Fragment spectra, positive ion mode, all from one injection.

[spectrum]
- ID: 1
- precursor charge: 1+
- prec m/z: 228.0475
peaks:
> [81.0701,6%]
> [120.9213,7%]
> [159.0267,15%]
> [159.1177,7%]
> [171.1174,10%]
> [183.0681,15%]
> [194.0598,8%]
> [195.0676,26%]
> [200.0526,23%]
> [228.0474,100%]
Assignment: The ion is C13H10NOS+. tR 5.6 min.
Assigned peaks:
m/z 159.0267 C10H7S+ loss of C3H3NO
m/z 183.0681 C12H9NO+•
m/z 194.0598 C13H8NO+ loss of H2S
m/z 195.0676 C13H9NO+•
m/z 200.0526 C12H10NS+ loss of CO
m/z 228.0474 precursor

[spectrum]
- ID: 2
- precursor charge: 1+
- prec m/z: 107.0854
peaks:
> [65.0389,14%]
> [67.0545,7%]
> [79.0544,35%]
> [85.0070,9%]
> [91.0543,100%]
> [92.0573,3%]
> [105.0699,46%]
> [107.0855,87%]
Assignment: The ion is C8H11+. tR 5.6 min.
Assigned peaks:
m/z 65.0389 C5H5+ loss of C3H6
m/z 67.0545 C5H7+ loss of C3H4
m/z 79.0544 C6H7+ loss of C2H4
m/z 91.0543 C7H7+ loss of CH4
m/z 107.0855 precursor

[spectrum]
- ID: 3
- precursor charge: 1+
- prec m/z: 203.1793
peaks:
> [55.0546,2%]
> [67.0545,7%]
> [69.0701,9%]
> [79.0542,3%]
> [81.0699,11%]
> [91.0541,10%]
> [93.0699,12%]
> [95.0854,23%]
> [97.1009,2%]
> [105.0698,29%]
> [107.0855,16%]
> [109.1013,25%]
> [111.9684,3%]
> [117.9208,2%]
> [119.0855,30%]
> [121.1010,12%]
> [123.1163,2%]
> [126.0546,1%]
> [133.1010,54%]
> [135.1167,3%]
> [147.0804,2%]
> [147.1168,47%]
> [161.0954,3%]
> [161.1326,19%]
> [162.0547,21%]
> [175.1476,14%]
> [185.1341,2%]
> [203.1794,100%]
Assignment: The ion is C15H23+. tR 5.6 min.
Assigned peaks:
m/z 55.0546 C4H7+ loss of C11H16
m/z 67.0545 C5H7+ loss of C10H16
m/z 69.0701 C5H9+ loss of C10H14
m/z 79.0542 C6H7+ loss of C9H16
m/z 81.0699 C6H9+ loss of C9H14
m/z 91.0541 C7H7+ loss of C8H16
m/z 93.0699 C7H9+ loss of C8H14
m/z 95.0854 C7H11+ loss of C8H12
m/z 105.0698 C8H9+ loss of C7H14
m/z 107.0855 C8H11+ loss of C7H12
m/z 109.1013 C8H13+ loss of C7H10
m/z 119.0855 C9H11+ loss of C6H12
m/z 121.1010 C9H13+ loss of C6H10
m/z 123.1163 C9H15+ loss of C6H8
m/z 133.1010 C10H13+ loss of C5H10
m/z 135.1167 C10H15+ loss of C5H8
m/z 147.1168 C11H15+ loss of C4H8
m/z 161.1326 C12H17+ loss of C3H6
m/z 175.1476 C13H19+ loss of C2H4
m/z 203.1794 precursor

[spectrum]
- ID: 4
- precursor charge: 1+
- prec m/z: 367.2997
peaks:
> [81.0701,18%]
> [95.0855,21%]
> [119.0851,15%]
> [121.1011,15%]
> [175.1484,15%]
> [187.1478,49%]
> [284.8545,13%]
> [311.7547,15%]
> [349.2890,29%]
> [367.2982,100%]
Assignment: Best ion formula, uncertain: C26H39O+. tR 5.6 min.
Assigned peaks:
m/z 81.0701 C6H9+
m/z 95.0855 C7H11+
m/z 119.0851 C9H11+
m/z 121.1011 C9H13+
m/z 175.1484 C13H19+ loss of C13H20O
m/z 187.1478 C14H19+ loss of C12H20O
m/z 349.2890 C26H37+ loss of H2O
m/z 367.2982 precursor

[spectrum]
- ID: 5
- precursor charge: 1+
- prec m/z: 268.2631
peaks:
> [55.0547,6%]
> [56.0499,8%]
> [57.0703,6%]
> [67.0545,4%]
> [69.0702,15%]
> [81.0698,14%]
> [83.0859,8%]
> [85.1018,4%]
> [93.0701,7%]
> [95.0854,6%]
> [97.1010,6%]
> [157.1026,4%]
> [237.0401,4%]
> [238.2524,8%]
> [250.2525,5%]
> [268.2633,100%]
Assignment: The ion is C17H34NO+. tR 5.6 min.
Assigned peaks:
m/z 55.0547 C4H7+
m/z 56.0499 C3H6N+
m/z 57.0703 C4H9+
m/z 67.0545 C5H7+
m/z 69.0702 C5H9+ loss of C12H25NO
m/z 81.0698 C6H9+ loss of C11H25NO
m/z 83.0859 C6H11+ loss of C11H23NO
m/z 85.1018 C6H13+ loss of C11H21NO
m/z 93.0701 C7H9+ loss of C10H25NO
m/z 95.0854 C7H11+ loss of C10H23NO
m/z 97.1010 C7H13+ loss of C10H21NO
m/z 238.2524 C16H32N+ loss of CH2O
m/z 250.2525 C17H32N+ loss of H2O
m/z 268.2633 precursor

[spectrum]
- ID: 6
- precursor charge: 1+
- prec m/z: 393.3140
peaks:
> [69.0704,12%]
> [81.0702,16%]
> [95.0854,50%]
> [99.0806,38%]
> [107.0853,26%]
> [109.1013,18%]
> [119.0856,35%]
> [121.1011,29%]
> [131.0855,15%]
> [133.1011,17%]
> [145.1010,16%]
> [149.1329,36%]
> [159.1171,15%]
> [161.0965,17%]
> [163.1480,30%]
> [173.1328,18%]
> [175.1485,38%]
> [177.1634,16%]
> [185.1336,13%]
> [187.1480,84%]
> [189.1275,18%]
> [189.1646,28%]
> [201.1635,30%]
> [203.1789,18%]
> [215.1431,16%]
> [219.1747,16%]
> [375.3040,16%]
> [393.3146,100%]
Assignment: The ion is C28H41O+. tR 5.6 min.
Assigned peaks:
m/z 69.0704 C5H9+
m/z 81.0702 C6H9+
m/z 95.0854 C7H11+
m/z 99.0806 C6H11O+
m/z 107.0853 C8H11+
m/z 109.1013 C8H13+
m/z 119.0856 C9H11+
m/z 121.1011 C9H13+
m/z 131.0855 C10H11+
m/z 133.1011 C10H13+
m/z 145.1010 C11H13+
m/z 149.1329 C11H17+
m/z 159.1171 C12H15+
m/z 161.0965 C11H13O+
m/z 163.1480 C12H19+
m/z 173.1328 C13H17+
m/z 175.1485 C13H19+
m/z 177.1634 C13H21+
m/z 187.1480 C14H19+
m/z 189.1275 C13H17O+
m/z 189.1646 C14H21+
m/z 201.1635 C15H21+ loss of C13H20O
m/z 203.1789 C15H23+ loss of C13H18O
m/z 215.1431 C15H19O+ loss of C13H22
m/z 219.1747 C15H23O+ loss of C13H18
m/z 375.3040 C28H39+ loss of H2O
m/z 393.3146 precursor

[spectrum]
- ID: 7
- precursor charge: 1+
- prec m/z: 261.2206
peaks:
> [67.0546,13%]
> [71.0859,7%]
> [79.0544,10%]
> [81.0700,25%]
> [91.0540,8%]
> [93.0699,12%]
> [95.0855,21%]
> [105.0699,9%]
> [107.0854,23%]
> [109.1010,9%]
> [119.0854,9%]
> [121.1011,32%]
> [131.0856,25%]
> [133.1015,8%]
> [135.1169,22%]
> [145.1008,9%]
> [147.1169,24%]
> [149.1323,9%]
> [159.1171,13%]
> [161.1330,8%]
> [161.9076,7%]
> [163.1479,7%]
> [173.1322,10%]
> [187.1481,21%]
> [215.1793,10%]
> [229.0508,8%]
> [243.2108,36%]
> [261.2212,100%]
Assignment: The ion is C18H29O+. Class: Fatty Acyls. tR 5.6 min.
Assigned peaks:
m/z 67.0546 C5H7+ loss of C13H22O
m/z 71.0859 C5H11+ loss of C13H18O
m/z 79.0544 C6H7+ loss of C12H22O
m/z 81.0700 C6H9+ loss of C12H20O
m/z 91.0540 C7H7+ loss of C11H22O
m/z 93.0699 C7H9+ loss of C11H20O
m/z 95.0855 C7H11+ loss of C11H18O
m/z 105.0699 C8H9+ loss of C10H20O
m/z 107.0854 C8H11+ loss of C10H18O
m/z 109.1010 C8H13+ loss of C10H16O
m/z 119.0854 C9H11+ loss of C9H18O
m/z 121.1011 C9H13+ loss of C9H16O
m/z 131.0856 C10H11+ loss of C8H18O
m/z 133.1015 C10H13+ loss of C8H16O
m/z 135.1169 C10H15+ loss of C8H14O
m/z 145.1008 C11H13+ loss of C7H16O
m/z 147.1169 C11H15+ loss of C7H14O
m/z 149.1323 C11H17+ loss of C7H12O
m/z 159.1171 C12H15+ loss of C6H14O
m/z 161.1330 C12H17+ loss of C6H12O
m/z 163.1479 C12H19+ loss of C6H10O
m/z 173.1322 C13H17+ loss of C5H12O
m/z 187.1481 C14H19+ loss of C4H10O
m/z 215.1793 C16H23+ loss of C2H6O
m/z 243.2108 C18H27+ loss of H2O
m/z 261.2212 precursor

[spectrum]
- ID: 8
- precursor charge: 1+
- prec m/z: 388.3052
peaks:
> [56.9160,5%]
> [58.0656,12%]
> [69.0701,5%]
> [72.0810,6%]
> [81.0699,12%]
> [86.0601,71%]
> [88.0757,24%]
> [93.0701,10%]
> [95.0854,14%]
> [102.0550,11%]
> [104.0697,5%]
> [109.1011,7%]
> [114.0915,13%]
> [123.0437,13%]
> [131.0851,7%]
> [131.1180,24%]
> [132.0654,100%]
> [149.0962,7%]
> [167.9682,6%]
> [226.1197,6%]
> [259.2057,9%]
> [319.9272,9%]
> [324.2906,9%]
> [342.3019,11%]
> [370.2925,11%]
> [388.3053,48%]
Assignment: Best ion formula, uncertain: C21H42NO5+. tR 5.6 min.
Assigned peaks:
m/z 58.0656 C3H8N+
m/z 69.0701 C5H9+
m/z 72.0810 C4H10N+
m/z 81.0699 C6H9+
m/z 86.0601 C4H8NO+
m/z 88.0757 C4H10NO+
m/z 93.0701 C7H9+
m/z 95.0854 C7H11+
m/z 102.0550 C4H8NO2+
m/z 104.0697 C4H10NO2+
m/z 109.1011 C8H13+
m/z 114.0915 C6H12NO+
m/z 123.0437 C7H7O2+
m/z 131.0851 C10H11+
m/z 132.0654 C5H10NO3+
m/z 149.0962 C10H13O+
m/z 259.2057 C18H27O+ loss of C3H15NO4
m/z 324.2906 C20H38NO2+ loss of CH2O2 + H2O
m/z 388.3053 precursor

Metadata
Organism: Mus musculus
Instrument: Q Exactive
Strain: C57BL/6N
Material: stool
Time: post stress
Extract: methanol-water (1:1)
Sleep: sleep deprivation
Treatment: BBS (control)
Method: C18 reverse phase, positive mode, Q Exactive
Latitude and longitude as deposited: 42.06 N, 87.67 W
Title: ONR Primary - Stool
Accession: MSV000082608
